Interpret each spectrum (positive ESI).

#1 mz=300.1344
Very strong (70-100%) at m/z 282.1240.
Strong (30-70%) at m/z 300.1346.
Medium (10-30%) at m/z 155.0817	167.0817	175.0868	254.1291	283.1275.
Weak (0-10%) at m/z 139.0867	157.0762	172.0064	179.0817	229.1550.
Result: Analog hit: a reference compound | CC(C)CC1NC(=O)C2CC3(O)c4ccccc4NC3N2C1=O | [M+H]+ | delta -16.0313 | -CH4. So [M+H]+ of C16H17N3O3. The link is tentative. Elutes at 2.3 min.
Fragment ions: m/z 300.1346 C16H18N3O3+ (precursor); m/z 282.1240 C16H16N3O2+ loss of H2O; m/z 254.1291 C15H16N3O+ loss of CH2O2; m/z 179.0817 C9H11N2O2+ loss of C7H7NO; m/z 175.0868 C10H11N2O+ loss of C6H7NO2; m/z 167.0817 C8H11N2O2+ loss of C8H7NO; m/z 157.0762 C10H9N2+ loss of C6H9NO3; m/z 155.0817 C7H11N2O2+ loss of C9H7NO; m/z 139.0867 C7H11N2O+ loss of C9H7NO2

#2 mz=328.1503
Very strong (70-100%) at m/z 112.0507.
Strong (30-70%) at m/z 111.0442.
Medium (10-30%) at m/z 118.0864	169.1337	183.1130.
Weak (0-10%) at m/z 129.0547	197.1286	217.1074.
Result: C14H22N3O6+; most likely C14H21N3O6 as [M+H]+. No structure assigned. Class: Pyrimidine nucleosides. Elutes at 2.1 min.
Fragment ions: m/z 217.1074 C10H17O5+ loss of C4H5N3O; m/z 197.1286 C10H17N2O2+ loss of C4H5NO4; m/z 183.1130 C9H15N2O2+ loss of C5H7NO4; m/z 169.1337 C9H17N2O+ loss of C5H5NO5; m/z 129.0547 C6H9O3+ loss of C8H13N3O3; m/z 118.0864 C5H12NO2+; m/z 112.0507 C4H6N3O+; m/z 111.0442 C6H7O2+

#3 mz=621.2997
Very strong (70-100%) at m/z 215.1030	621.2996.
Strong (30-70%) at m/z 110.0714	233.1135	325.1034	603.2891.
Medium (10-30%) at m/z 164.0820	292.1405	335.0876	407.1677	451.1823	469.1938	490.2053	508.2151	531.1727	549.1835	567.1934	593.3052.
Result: C33H39F2N6O4+ fits the precursor and fragments; [M+H]+ of C33H38F2N6O4. Structure not assigned. Elutes at 2.1 min.
Fragment ions: m/z 621.2996 C33H39F2N6O4+ (precursor); m/z 603.2891 C33H37F2N6O3+ loss of H2O; m/z 593.3052 C32H39F2N6O3+ loss of CO; m/z 451.1823 C26H25F2N2O3+ loss of C7H14N4O; m/z 407.1677 C23H21F2N4O+; m/z 292.1405 C13H18N5O3+; m/z 233.1135 C15H15F2+; m/z 215.1030 C9H15N2O4+; m/z 164.0820 C8H10N3O+; m/z 110.0714 C5H8N3+

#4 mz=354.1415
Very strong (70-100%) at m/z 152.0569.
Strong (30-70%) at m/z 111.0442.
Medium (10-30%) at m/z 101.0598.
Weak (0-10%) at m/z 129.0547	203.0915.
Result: C14H20N5O6+; most likely C14H19N5O6 as [M+H]+. No structure assigned. Elutes at 2.1 min.
Fragment ions: m/z 203.0915 C9H15O5+ loss of C5H5N5O; m/z 152.0569 C5H6N5O+; m/z 129.0547 C6H9O3+; m/z 111.0442 C6H7O2+; m/z 101.0598 C5H9O2+

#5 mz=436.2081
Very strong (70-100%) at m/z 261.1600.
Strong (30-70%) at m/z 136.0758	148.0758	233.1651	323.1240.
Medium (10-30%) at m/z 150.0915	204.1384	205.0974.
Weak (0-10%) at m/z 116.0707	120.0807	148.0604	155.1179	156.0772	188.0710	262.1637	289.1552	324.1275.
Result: C21H30N3O7+; most likely C21H29N3O7 as [M+H]+. No structure assigned. Class: Carboxylic acids and derivatives. Elutes at 2.0 min.
Fragment ions: m/z 323.1240 C15H19N2O6+ loss of C6H11NO; m/z 289.1552 C16H21N2O3+ loss of C5H9NO4; m/z 261.1600 C15H21N2O2+ loss of C6H9NO5; m/z 233.1651 C14H21N2O+; m/z 205.0974 C11H13N2O2+; m/z 204.1384 C13H18NO+; m/z 188.0710 C11H10NO2+; m/z 156.0772 C6H10N3O2+; m/z 155.1179 C8H15N2O+; m/z 150.0915 C9H12NO+; m/z 148.0758 C9H10NO+; m/z 148.0604 C5H10NO4+; m/z 136.0758 C8H10NO+; m/z 120.0807 C8H10N+; m/z 116.0707 C5H10NO2+

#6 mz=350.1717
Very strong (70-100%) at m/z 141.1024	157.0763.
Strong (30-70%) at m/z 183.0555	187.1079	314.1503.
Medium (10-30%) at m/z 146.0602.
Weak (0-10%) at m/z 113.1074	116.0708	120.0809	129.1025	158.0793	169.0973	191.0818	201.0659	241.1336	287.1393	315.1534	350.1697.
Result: Ion formula probably C17H24N3O5+. Elutes at 2.3 min.
Fragment ions: m/z 350.1697 C17H24N3O5+ (precursor); m/z 314.1503 C17H20N3O3+ loss of 2 H2O; m/z 287.1393 C16H19N2O3+ loss of CH5NO2; m/z 241.1336 C15H17N2O+ loss of C2H7NO4; m/z 201.0659 C11H9N2O2+ loss of C6H15NO3; m/z 191.0818 C10H11N2O2+ loss of C7H13NO3; m/z 187.1079 C8H15N2O3+ loss of C9H9NO2; m/z 183.0555 C11H7N2O+ loss of C6H17NO4; m/z 169.0973 C8H13N2O2+ loss of C9H11NO3; m/z 157.0763 C10H9N2+ loss of C7H15NO5; m/z 146.0602 C9H8NO+; m/z 141.1024 C7H13N2O+; m/z 129.1025 C6H13N2O+; m/z 120.0809 C8H10N+; m/z 116.0708 C5H10NO2+; m/z 113.1074 C6H13N2+

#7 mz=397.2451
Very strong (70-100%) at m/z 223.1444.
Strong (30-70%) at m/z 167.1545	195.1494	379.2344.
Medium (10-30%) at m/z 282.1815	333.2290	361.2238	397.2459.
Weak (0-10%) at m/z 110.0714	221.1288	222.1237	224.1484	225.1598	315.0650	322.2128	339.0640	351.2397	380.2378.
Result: C19H33N4O5+; most likely C19H32N4O5 as [M+H]+. No structure assigned. Class: Carboxylic acids and derivatives. Elutes at 2.2 min.
Fragment ions: m/z 397.2459 C19H33N4O5+ (precursor); m/z 379.2344 C19H31N4O4+ loss of H2O; m/z 361.2238 C19H29N4O3+ loss of 2 H2O; m/z 351.2397 C18H31N4O3+ loss of CH2O2; m/z 333.2290 C18H29N4O2+ loss of CH2O2 + H2O; m/z 322.2128 C17H28N3O3+ loss of C2H5NO2; m/z 282.1815 C14H24N3O3+ loss of C5H9NO2; m/z 225.1598 C12H21N2O2+ loss of C7H12N2O3; m/z 223.1444 C12H19N2O2+ loss of C7H14N2O3; m/z 222.1237 C11H16N3O2+ loss of C8H17NO3; m/z 221.1288 C12H17N2O2+ loss of C7H16N2O3; m/z 195.1494 C11H19N2O+; m/z 167.1545 C10H19N2+; m/z 110.0714 C5H8N3+

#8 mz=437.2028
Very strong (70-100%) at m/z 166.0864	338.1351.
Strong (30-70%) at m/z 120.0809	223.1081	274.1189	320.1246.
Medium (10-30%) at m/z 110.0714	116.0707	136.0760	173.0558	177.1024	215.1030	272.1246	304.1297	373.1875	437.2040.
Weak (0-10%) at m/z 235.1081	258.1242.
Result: C20H29N4O7+; most likely C20H28N4O7 as [M+H]+. No structure assigned. Elutes at 2.1 min.
Fragment ions: m/z 437.2040 C20H29N4O7+ (precursor); m/z 373.1875 C19H25N4O4+ loss of CH2O2 + H2O; m/z 338.1351 C15H20N3O6+ loss of C5H9NO; m/z 320.1246 C15H18N3O5+ loss of C5H11NO2; m/z 304.1297 C15H18N3O4+ loss of C5H11NO3; m/z 274.1189 C14H16N3O3+ loss of C6H13NO4; m/z 272.1246 C11H18N3O5+ loss of C9H11NO2; m/z 258.1242 C14H16N3O2+ loss of C6H13NO5; m/z 235.1081 C12H15N2O3+; m/z 223.1081 C11H15N2O3+; m/z 215.1030 C9H15N2O4+; m/z 177.1024 C10H13N2O+; m/z 173.0558 C6H9N2O4+; m/z 166.0864 C9H12NO2+; m/z 136.0760 C8H10NO+; m/z 120.0809 C8H10N+; m/z 116.0707 C5H10NO2+; m/z 110.0714 C5H8N3+

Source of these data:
Sample origin: Chryseobacterium sp. YR221
Mass spectrometer: Q Exactive
Preparation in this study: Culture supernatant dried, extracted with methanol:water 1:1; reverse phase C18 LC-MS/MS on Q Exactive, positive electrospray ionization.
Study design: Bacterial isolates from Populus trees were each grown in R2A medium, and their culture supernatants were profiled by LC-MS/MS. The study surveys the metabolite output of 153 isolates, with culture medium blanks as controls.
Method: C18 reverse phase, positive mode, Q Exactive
Extract: methanol-water (1:1)
Medium: R2A
Strain: Chryseobacterium sp. YR221
Material: culture supernatant
Study: Populus trees 153 microbial isolates
Repository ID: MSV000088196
